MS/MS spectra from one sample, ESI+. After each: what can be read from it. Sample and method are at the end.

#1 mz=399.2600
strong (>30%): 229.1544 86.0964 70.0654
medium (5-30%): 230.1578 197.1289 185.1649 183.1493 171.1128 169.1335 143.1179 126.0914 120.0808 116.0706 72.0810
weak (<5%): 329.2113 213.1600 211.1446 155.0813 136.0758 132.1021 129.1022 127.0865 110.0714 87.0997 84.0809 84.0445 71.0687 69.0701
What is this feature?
Likely formula C19H34N4O5 ([M+H]+, ion C19H35N4O5+). Class: Polypeptides. (p = 0.97). Eluted at 148 s.
Fragment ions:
70.0654 = C4H8N+
72.0810 = C4H10N+
84.0809 = C5H10N+
86.0964 = C5H12N+
110.0714 = C5H8N3+
116.0706 = C5H10NO2+
120.0808 = C8H10N+
126.0914 = C7H12NO+
129.1022 = C6H13N2O+
132.1021 = C6H14NO2+
143.1179 = C7H15N2O+
169.1335 = C9H17N2O+
171.1128 = C8H15N2O2+
183.1493 = C10H19N2O+
185.1649 = C10H21N2O+
197.1289 = C10H17N2O2+
213.1600 = C11H21N2O2+
229.1544 = C11H21N2O3+
Candidates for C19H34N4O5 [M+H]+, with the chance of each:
CCC(C)C(NC(=O)CN)C(=O)NC(C(=O)N1CCCC1C(=O)O)C(C)CC (in silico), p=0.07
CCC(C)C(NC(=O)CN)C(=O)NC(CC(C)C)C(=O)N1CCCC1C(=O)O (in silico), p=0.06
something else, p=0.87

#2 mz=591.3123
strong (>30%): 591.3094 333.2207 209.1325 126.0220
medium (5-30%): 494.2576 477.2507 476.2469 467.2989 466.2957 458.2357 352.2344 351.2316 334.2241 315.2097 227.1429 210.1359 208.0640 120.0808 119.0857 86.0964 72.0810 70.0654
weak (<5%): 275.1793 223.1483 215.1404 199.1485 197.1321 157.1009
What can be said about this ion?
Ion formula C31H47N2O7S+; adduct and structure open. Class: Steroids and steroid derivatives. (p = 0.92). Eluted at 177 s.
Fragment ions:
70.0654 = C4H8N+
72.0810 = C4H10N+
86.0964 = C5H12N+
119.0857 = C9H11+
120.0808 = C8H10N+
126.0220 = C2H8NO3S+
197.1321 = C15H17+
199.1485 = C15H19+
208.0640 = C7H14NO4S+
215.1404 = C10H19N2O3+
227.1429 = C16H19O+
476.2469 = C26H38NO5S+
494.2576 = C26H40NO6S+ loss of C5H7NO
591.3094 = C31H47N2O7S+ (precursor)

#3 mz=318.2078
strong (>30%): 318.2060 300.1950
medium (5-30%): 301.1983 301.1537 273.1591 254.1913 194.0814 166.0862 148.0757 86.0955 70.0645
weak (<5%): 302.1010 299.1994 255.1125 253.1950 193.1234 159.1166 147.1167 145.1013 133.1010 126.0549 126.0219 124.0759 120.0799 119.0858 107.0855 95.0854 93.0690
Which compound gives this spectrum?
Ion formula C19H28NO3+; adduct and structure open. (p = 1.00). Eluted at 168 s.
Fragment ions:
70.0645 = C4H8N+
86.0955 = C5H12N+
124.0759 = C7H10NO+
126.0549 = C6H8NO2+
148.0757 = C9H10NO+
166.0862 = C9H12NO2+
194.0814 = C10H12NO3+
254.1913 = C18H24N+ loss of CH2O2 + H2O
300.1950 = C19H26NO2+ loss of H2O
318.2060 = C19H28NO3+ (precursor)

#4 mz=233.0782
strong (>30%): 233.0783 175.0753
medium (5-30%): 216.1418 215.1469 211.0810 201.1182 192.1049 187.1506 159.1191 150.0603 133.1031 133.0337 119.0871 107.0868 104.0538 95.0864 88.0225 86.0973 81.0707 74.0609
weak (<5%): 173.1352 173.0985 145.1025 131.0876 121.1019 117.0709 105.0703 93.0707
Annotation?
Ion formula C11H14NaO4+; adduct and structure open. This ion alone may not settle the call. (p = 0.91). Eluted at 179 s.
Fragment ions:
81.0707 = C6H9+
93.0707 = C7H9+
95.0864 = C7H11+
105.0703 = C8H9+
117.0709 = C9H9+
175.0753 = C11H11O2+ loss of H3NaO2
233.0783 = C11H14NaO4+ (precursor)

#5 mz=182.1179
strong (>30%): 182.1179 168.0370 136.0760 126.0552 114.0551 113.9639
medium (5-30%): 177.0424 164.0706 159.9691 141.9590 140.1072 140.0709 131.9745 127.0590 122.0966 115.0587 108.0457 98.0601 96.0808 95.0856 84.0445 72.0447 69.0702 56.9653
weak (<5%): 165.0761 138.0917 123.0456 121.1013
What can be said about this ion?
Likely formula C10H15NO2 ([M+H]+, ion C10H16NO2+). (p = 0.90). Eluted at 169 s.
Fragment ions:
69.0702 = C5H9+
72.0447 = C3H6NO+
84.0445 = C4H6NO+ loss of C6H10O
95.0856 = C7H11+ loss of C3H5NO2
96.0808 = C6H10N+ loss of C4H6O2
98.0601 = C5H8NO+ loss of C5H8O
114.0551 = C5H8NO2+ loss of C5H8
121.1013 = C9H13+ loss of CH3NO2
122.0966 = C8H12N+ loss of C2H4O2
126.0552 = C6H8NO2+ loss of C4H8
136.0760 = C8H10NO+ loss of C2H6O
138.0917 = C8H12NO+ loss of C2H4O
140.0709 = C7H10NO2+ loss of C3H6
140.1072 = C8H14NO+ loss of C2H2O
182.1179 = C10H16NO2+ (precursor)

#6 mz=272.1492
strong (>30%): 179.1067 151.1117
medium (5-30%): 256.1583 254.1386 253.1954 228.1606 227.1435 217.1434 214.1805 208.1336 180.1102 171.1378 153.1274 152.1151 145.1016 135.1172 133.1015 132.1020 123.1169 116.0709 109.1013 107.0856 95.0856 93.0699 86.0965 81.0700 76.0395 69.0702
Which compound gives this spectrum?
Likely formula C13H21NO5 ([M+H]+, ion C13H22NO5+). Class: Carboxylic acids and derivatives. (p = 0.87). Eluted at 173 s.
Fragment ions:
69.0702 = C5H9+
76.0395 = C2H6NO2+
81.0700 = C6H9+
86.0965 = C5H12N+
93.0699 = C7H9+
95.0856 = C7H11+
107.0856 = C8H11+
109.1013 = C8H13+
116.0709 = C5H10NO2+
123.1169 = C9H15+
132.1020 = C6H14NO2+
133.1015 = C10H13+
135.1172 = C10H15+
145.1016 = C11H13+
151.1117 = C10H15O+
153.1274 = C10H17O+
171.1378 = C10H19O2+
179.1067 = C11H15O2+ loss of C2H7NO3
208.1336 = C12H18NO2+ loss of CH2O2 + H2O
217.1434 = C11H21O4+ loss of C2HNO
228.1606 = C12H22NO3+ loss of CO2
254.1386 = C13H20NO4+ loss of H2O

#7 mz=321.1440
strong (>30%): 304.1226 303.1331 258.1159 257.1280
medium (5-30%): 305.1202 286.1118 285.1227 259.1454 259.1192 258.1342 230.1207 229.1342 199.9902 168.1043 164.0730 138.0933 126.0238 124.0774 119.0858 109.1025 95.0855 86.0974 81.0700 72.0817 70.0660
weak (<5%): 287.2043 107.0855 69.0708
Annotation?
Ion formula C16H21N2O5+; adduct and structure open. (p = 0.95). Eluted at 171 s.
Fragment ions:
69.0708 = C5H9+
70.0660 = C4H8N+
72.0817 = C4H10N+
81.0700 = C6H9+
86.0974 = C5H12N+
95.0855 = C7H11+
107.0855 = C8H11+
119.0858 = C9H11+
229.1342 = C14H17N2O+ loss of C2H4O4
257.1280 = C15H17N2O2+ loss of CH2O2 + H2O
259.1454 = C15H19N2O2+ loss of CH2O3
285.1227 = C16H17N2O3+ loss of 2 H2O
303.1331 = C16H19N2O4+ loss of H2O

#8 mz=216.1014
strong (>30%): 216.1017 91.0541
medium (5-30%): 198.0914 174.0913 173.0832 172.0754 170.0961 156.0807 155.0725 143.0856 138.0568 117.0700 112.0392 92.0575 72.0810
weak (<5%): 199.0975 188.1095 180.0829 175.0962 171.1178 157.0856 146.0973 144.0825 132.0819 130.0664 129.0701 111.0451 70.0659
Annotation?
Ion formula C13H14NO2+; adduct and structure open. (p = 0.99). Eluted at 183 s.
Fragment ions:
70.0659 = C4H8N+
91.0541 = C7H7+
112.0392 = C5H6NO2+
117.0700 = C9H9+ loss of C4H5NO2
129.0701 = C10H9+ loss of C3H5NO2
143.0856 = C11H11+ loss of C2H3NO2
155.0725 = C11H9N+•
156.0807 = C11H10N+ loss of C2H4O2
170.0961 = C12H12N+ loss of CH2O2
172.0754 = C11H10NO+ loss of C2H4O
173.0832 = C11H11NO+•
174.0913 = C11H12NO+ loss of C2H2O
198.0914 = C13H12NO+ loss of H2O
216.1017 = C13H14NO2+ (precursor)

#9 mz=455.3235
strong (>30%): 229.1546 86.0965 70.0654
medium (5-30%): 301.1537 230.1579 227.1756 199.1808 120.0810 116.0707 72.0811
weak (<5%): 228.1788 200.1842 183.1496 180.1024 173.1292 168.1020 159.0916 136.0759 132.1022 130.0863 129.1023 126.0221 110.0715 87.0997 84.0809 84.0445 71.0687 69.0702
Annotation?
Likely formula C23H42N4O5 ([M+H]+, ion C23H43N4O5+). Class: Polypeptides. (p = 0.99). Eluted at 169 s.
Fragment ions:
70.0654 = C4H8N+
72.0811 = C4H10N+
86.0965 = C5H12N+
116.0707 = C5H10NO2+
120.0810 = C8H10N+
199.1808 = C11H23N2O+
227.1756 = C12H23N2O2+
229.1546 = C11H21N2O3+

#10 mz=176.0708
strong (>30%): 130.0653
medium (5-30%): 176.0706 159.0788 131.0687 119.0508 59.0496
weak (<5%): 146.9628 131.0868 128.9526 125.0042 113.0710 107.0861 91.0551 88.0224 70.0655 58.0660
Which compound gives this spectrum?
Likely formula C10H9NO2 ([M+H]+, ion C10H10NO2+). Class: Indoles and derivatives. (p = 0.99). Eluted at 171 s.
Fragment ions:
130.0653 = C9H8N+ loss of CH2O2
176.0706 = C10H10NO2+ (precursor)
Candidates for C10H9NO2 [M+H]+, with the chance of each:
Indole-3-acetic acid, O=C(O)Cc1c[nH]c2ccccc12, p=0.38
something else, p=0.62

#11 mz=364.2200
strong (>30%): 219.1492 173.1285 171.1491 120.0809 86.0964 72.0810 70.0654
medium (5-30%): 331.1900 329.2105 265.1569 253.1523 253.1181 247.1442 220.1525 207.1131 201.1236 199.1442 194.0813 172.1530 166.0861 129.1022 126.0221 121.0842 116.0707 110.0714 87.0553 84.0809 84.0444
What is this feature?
Likely formula C19H29N3O4 ([M+H]+, ion C19H30N3O4+). Class: Polypeptides. (p = 0.97). Eluted at 147 s.
Fragment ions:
70.0654 = C4H8N+
72.0810 = C4H10N+
84.0444 = C4H6NO+
84.0809 = C5H10N+
86.0964 = C5H12N+
87.0553 = C3H7N2O+
110.0714 = C5H8N3+
116.0707 = C5H10NO2+
120.0809 = C8H10N+
129.1022 = C6H13N2O+
166.0861 = C9H12NO2+
171.1491 = C9H19N2O+
173.1285 = C8H17N2O2+
194.0813 = C10H12NO3+
199.1442 = C10H19N2O2+
201.1236 = C9H17N2O3+
207.1131 = C11H15N2O2+
219.1492 = C13H19N2O+
247.1442 = C14H19N2O2+
253.1181 = C12H17N2O4+
331.1900 = C18H25N3O3+•
Candidates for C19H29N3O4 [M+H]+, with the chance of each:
Val-Val-Phe, CC(C)C(N)C(=O)NC(C(=O)NC(Cc1ccccc1)C(=O)O)C(C)C, p=0.09
Val-Phe-Val, CC(C)C(N)C(=O)NC(Cc1ccccc1)C(=O)NC(C(=O)O)C(C)C, p=0.04
something else, p=0.87

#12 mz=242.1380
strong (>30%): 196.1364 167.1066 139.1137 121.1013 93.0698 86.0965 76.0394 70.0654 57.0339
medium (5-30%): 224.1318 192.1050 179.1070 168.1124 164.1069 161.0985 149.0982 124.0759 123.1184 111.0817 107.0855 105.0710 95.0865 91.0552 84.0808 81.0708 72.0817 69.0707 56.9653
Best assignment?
Likely formula C12H19NO4 ([M+H]+, ion C12H20NO4+). Class: Carboxylic acids and derivatives. (p = 0.97). Eluted at 152 s.
Fragment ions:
57.0339 = C3H5O+
69.0707 = C5H9+
70.0654 = C4H8N+
72.0817 = C4H10N+
76.0394 = C2H6NO2+
81.0708 = C6H9+
84.0808 = C5H10N+
86.0965 = C5H12N+
91.0552 = C7H7+
93.0698 = C7H9+
95.0865 = C7H11+
105.0710 = C8H9+
107.0855 = C8H11+
121.1013 = C9H13+
124.0759 = C7H10NO+
164.1069 = C10H14NO+ loss of C2H6O3
167.1066 = C10H15O2+ loss of C2H5NO2
179.1070 = C11H15O2+ loss of CH5NO2

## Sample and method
Species: Mus musculus
MS platform: Q Exactive
Method: RPLC positive mode Q Exactive
Treatment: air (control)
Time: age 12.5 weeks
Medium: high-fat diet
Genotype: Ldlr knockout
Material: feces
Health: healthy
Data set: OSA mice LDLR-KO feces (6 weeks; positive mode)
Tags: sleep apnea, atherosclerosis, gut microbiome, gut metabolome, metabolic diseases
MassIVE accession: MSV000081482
